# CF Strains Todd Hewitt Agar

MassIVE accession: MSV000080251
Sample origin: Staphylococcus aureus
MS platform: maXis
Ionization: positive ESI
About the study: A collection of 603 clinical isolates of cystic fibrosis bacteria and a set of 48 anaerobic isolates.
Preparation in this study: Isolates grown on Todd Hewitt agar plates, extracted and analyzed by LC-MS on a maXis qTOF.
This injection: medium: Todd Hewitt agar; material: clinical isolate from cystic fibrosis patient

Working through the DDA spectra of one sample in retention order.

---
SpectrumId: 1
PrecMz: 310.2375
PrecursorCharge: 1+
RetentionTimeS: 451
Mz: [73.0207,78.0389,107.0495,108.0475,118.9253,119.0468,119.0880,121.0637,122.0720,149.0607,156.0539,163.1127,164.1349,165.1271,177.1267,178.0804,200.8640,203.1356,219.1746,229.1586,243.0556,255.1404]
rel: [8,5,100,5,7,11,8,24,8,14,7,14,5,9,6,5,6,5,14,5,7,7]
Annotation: The ion is C18H32NO3+.
Peaks: m/z 107.0495 C7H7O+ | m/z 121.0637 C8H9O+ (C10H23NO2 lost) | m/z 165.1271 C11H17O+ (C7H15NO2 lost) | m/z 177.1267 C12H17O+ (C6H15NO2 lost) | m/z 219.1746 C15H23O+ (C3H9NO2 lost) | m/z 229.1586 C16H21O+ (C2H11NO2 lost)

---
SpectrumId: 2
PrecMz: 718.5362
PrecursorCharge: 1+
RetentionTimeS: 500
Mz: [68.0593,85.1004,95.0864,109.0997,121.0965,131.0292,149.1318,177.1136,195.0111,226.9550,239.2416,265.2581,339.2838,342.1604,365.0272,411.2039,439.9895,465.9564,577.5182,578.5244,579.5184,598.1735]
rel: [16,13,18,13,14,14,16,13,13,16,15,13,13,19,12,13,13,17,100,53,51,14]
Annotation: [M+H]+ of PE 34:1, C39H76NO8P (rule-based lipid annotation).
Peaks: m/z 85.1004 C6H13+ | m/z 95.0864 C7H11+ | m/z 109.0997 C8H13+ | m/z 149.1318 C11H17+ | m/z 577.5182 C37H69O4+ (C2H8NO4P lost) | m/z 578.5244 C33H73NO4P+ (C6H4O4 lost)

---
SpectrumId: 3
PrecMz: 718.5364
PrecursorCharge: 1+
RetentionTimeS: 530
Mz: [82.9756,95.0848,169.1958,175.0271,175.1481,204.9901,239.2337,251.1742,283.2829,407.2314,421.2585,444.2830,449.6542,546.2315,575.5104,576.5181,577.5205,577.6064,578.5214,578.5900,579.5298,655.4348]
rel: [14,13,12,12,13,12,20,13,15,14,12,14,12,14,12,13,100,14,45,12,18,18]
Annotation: Lipid: PE 34:1 (C39H76NO8P, [M+H]+).
Peaks: m/z 95.0848 C7H11+ | m/z 169.1958 C12H25+ | m/z 175.1481 C13H19+ | m/z 204.9901 C6H6O6P+ | m/z 251.1742 C12H28O3P+ | m/z 577.5205 C37H69O4+ (C2H8NO4P lost) | m/z 578.5900 C38H76NO2+ (CHO6P lost) | m/z 579.5298 C37H71O4+ (C2H6NO4P lost)
